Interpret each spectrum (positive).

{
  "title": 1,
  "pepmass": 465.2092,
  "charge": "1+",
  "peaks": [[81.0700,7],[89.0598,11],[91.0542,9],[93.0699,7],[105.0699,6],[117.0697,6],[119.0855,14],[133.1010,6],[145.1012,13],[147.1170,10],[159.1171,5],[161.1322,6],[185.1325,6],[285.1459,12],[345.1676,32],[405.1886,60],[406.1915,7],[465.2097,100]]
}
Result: Likely formula C22H34O9 ([M+Na]+, ion C22H34NaO9+). (p = 0.97). Observed at 296 s.
Annotated peaks: 81.0700 C6H9+ | 89.0598 C4H9O2+ | 91.0542 C7H7+ | 93.0699 C7H9+ | 105.0699 C8H9+ | 117.0697 C9H9+ | 119.0855 C9H11+ | 145.1012 C11H13+ | 147.1170 C11H15+ | 159.1171 C12H15+ | 161.1322 C12H17+ | 185.1325 C14H17+ | 285.1459 C16H22NaO3+ | 345.1676 C18H26NaO5+ | 405.1886 C20H30NaO7+ loss of C2H4O2 | 465.2097 precursor

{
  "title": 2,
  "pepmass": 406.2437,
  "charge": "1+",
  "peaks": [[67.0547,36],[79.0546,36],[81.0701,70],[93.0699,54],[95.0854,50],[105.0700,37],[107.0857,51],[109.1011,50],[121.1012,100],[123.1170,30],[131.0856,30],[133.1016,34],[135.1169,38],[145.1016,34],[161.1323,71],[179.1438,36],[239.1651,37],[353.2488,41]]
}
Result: Likely formula C19H32O8 ([M+NH4]+, ion C19H36NO8+). (p = 0.96). Observed at 291 s.
Annotated peaks: 67.0547 C5H7+ | 79.0546 C6H7+ | 81.0701 C6H9+ | 93.0699 C7H9+ | 95.0854 C7H11+ | 105.0700 C8H9+ | 107.0857 C8H11+ | 109.1011 C8H13+ | 121.1012 C9H13+ | 123.1170 C9H15+ | 131.0856 C10H11+ | 135.1169 C10H15+ | 145.1016 C11H13+ | 161.1323 C12H17+ | 179.1438 C12H19O+ | 239.1651 C14H23O3+

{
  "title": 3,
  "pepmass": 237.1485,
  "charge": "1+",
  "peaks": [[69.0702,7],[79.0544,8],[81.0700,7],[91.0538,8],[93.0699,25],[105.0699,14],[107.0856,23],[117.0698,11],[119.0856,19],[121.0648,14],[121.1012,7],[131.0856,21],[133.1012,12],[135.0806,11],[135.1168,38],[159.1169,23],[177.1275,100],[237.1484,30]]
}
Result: Level 3: related to the [M+H]+ ion of Jasmonic acid, CCC=CCC1C(=O)CCC1CC(=O)O, with +C2H2 (+26.0157 Da). So [M+H]+ of C14H20O3. The formula is firmer than the structure. Observed at 290 s.
Annotated peaks: 69.0702 C5H9+ | 79.0544 C6H7+ | 81.0700 C6H9+ | 91.0538 C7H7+ | 93.0699 C7H9+ | 105.0699 C8H9+ | 107.0856 C8H11+ | 117.0698 C9H9+ | 119.0856 C9H11+ | 121.0648 C8H9O+ | 121.1012 C9H13+ | 131.0856 C10H11+ | 135.0806 C9H11O+ | 135.1168 C10H15+ | 159.1169 C12H15+ loss of C2H6O3 | 177.1275 C12H17O+ loss of C2H4O2 | 237.1484 precursor

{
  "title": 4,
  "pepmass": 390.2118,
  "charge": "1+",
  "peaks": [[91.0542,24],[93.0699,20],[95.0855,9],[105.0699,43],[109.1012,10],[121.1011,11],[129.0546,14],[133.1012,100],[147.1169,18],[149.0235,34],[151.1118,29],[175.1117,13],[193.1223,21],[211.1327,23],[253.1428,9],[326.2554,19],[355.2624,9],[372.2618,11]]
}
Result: Likely formula C18H28O8 ([M+NH4]+, ion C18H32NO8+). Class: Carboxylic acids and derivatives. (p = 0.96). Observed at 295 s.
Annotated peaks: 91.0542 C7H7+ | 93.0699 C7H9+ | 95.0855 C7H11+ | 105.0699 C8H9+ | 109.1012 C8H13+ | 121.1011 C9H13+ | 129.0546 C6H9O3+ | 147.1169 C11H15+ | 149.0235 C8H5O3+ | 151.1118 C10H15O+ | 175.1117 C12H15O+ | 193.1223 C12H17O2+ | 211.1327 C12H19O3+ | 253.1428 C14H21O4+

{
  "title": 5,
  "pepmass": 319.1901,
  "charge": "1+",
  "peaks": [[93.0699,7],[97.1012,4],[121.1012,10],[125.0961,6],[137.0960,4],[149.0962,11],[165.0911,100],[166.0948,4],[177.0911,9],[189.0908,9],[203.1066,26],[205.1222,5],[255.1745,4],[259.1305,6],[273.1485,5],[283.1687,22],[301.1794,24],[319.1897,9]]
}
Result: The ion is C19H27O4+. (p = 1.00). Observed at 295 s.
Annotated peaks: 93.0699 C7H9+ | 97.1012 C7H13+ | 121.1012 C9H13+ | 125.0961 C8H13O+ | 137.0960 C9H13O+ | 149.0962 C10H13O+ | 165.0911 C10H13O2+ | 177.0911 C11H13O2+ | 189.0908 C12H13O2+ | 203.1066 C13H15O2+ | 205.1222 C13H17O2+ | 255.1745 C18H23O+ loss of CH2O2 + H2O | 273.1485 C17H21O3+ loss of C2H6O | 283.1687 C19H23O2+ loss of 2 H2O | 301.1794 C19H25O3+ loss of H2O | 319.1897 precursor

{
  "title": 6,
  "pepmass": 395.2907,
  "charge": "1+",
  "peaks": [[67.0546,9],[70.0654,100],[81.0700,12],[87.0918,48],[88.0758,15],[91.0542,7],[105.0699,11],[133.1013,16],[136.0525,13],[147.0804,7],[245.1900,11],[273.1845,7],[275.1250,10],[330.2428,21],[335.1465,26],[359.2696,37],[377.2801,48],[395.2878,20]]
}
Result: Likely formula C22H38N2O4 ([M+H]+, ion C22H39N2O4+). (p = 0.82). Observed at 293 s.
Annotated peaks: 67.0546 C5H7+ | 70.0654 C4H8N+ | 81.0700 C6H9+ | 87.0918 C4H11N2+ | 88.0758 C4H10NO+ | 91.0542 C7H7+ | 105.0699 C8H9+ | 136.0525 C8H8O2+• | 147.0804 C10H11O+ | 245.1900 C17H25O+ | 330.2428 C21H32NO2+ loss of CH7NO2 | 359.2696 C22H35N2O2+ loss of 2 H2O | 377.2801 C22H37N2O3+ loss of H2O | 395.2878 precursor

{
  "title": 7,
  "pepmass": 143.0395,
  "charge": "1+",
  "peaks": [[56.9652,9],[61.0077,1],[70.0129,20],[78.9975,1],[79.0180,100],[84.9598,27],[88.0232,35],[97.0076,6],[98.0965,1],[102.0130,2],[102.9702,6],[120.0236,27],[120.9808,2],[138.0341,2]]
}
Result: Not annotated. Observed at 293 s.

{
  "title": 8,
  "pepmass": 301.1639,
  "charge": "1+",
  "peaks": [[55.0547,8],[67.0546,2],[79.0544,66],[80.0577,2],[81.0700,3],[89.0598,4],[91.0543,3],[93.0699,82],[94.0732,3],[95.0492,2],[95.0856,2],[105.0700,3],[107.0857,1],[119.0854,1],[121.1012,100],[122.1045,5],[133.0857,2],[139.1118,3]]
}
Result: Likely formula C15H24O6 ([M+H]+, ion C15H25O6+). (p = 0.90). Observed at 292 s.
Annotated peaks: 55.0547 C4H7+ | 79.0544 C6H7+ | 93.0699 C7H9+ | 121.1012 C9H13+

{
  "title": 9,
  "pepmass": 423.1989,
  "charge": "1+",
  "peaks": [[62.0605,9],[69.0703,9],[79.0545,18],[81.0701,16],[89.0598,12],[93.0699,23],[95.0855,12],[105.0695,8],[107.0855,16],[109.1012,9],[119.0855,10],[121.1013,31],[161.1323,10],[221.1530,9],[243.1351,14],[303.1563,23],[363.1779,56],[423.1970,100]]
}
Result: Likely formula C20H32O8 ([M+Na]+, ion C20H32NaO8+). (p = 0.98). Observed at 290 s.
Annotated peaks: 69.0703 C5H9+ | 79.0545 C6H7+ | 81.0701 C6H9+ | 89.0598 C4H9O2+ | 93.0699 C7H9+ | 95.0855 C7H11+ | 105.0695 C8H9+ | 107.0855 C8H11+ | 109.1012 C8H13+ | 119.0855 C9H11+ | 121.1013 C9H13+ | 161.1323 C12H17+ | 221.1530 C14H21O2+ | 243.1351 C14H20NaO2+ | 303.1563 C16H24NaO4+ | 363.1779 C18H28NaO6+ loss of C2H4O2 | 423.1970 precursor

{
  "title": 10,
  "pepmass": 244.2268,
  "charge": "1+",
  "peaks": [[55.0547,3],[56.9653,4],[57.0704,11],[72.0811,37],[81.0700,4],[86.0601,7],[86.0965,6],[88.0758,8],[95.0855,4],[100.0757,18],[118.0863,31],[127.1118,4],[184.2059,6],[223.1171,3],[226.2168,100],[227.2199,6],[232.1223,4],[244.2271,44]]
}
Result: The ion is C14H30NO2+. (p = 0.99). Observed at 293 s.
Annotated peaks: 57.0704 C4H9+ | 127.1118 C8H15O+ | 184.2059 C12H26N+ loss of C2H4O2 | 226.2168 C14H28NO+ loss of H2O | 244.2271 precursor

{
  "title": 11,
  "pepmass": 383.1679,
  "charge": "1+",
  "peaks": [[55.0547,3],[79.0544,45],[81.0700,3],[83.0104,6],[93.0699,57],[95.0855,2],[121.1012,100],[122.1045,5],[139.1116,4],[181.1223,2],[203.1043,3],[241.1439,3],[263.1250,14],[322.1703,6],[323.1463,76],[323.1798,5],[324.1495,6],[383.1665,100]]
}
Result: Likely formula C17H28O8 ([M+Na]+, ion C17H28NaO8+). Class: Carboxylic acids and derivatives. (p = 0.96). Observed at 289 s.
Annotated peaks: 79.0544 C6H7+ | 83.0104 C2H4NaO2+ | 93.0699 C7H9+ | 121.1012 C9H13+ | 263.1250 C13H20NaO4+ | 323.1463 C15H24NaO6+ loss of C2H4O2 | 383.1665 precursor
Candidates for C17H28O8 [M+Na]+, with the chance of each: 4,6,8-triacetyloxynonan-2-yl acetate, CC(=O)OC(C)CC(CC(CC(C)OC(C)=O)OC(C)=O)OC(C)=O, p=6% | [(2R,3R,4R,5S)-3,4,5-triacetyloxynonan-2-yl] acetate, CCCCC(OC(C)=O)C(OC(C)=O)C(OC(C)=O)C(C)OC(C)=O, p=4% | not listed, p=90%

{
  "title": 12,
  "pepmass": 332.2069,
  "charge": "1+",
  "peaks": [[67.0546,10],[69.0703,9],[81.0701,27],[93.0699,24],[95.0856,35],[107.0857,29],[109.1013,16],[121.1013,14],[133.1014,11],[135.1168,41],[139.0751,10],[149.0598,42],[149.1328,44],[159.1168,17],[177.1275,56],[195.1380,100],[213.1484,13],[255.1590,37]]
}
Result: Likely formula C16H26O6 ([M+NH4]+, ion C16H30NO6+). (p = 1.00). Observed at 291 s.
Annotated peaks: 67.0546 C5H7+ | 69.0703 C5H9+ | 81.0701 C6H9+ | 93.0699 C7H9+ | 95.0856 C7H11+ | 107.0857 C8H11+ | 109.1013 C8H13+ | 121.1013 C9H13+ | 135.1168 C10H15+ | 139.0751 C8H11O2+ | 149.0598 C9H9O2+ | 149.1328 C11H17+ | 159.1168 C12H15+ | 177.1275 C12H17O+ | 195.1380 C12H19O2+ | 213.1484 C12H21O3+ | 255.1590 C14H23O4+ loss of C2H7NO2

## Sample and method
Sample origin: Homo sapiens
MS platform: Q Exactive
Study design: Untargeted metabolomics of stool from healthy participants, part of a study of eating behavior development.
Extract: ethanol-water (9:1)
Clinical group: healthy
Material: stool
Method: C18 RP-UHPLC, Q Exactive, positive mode
Title: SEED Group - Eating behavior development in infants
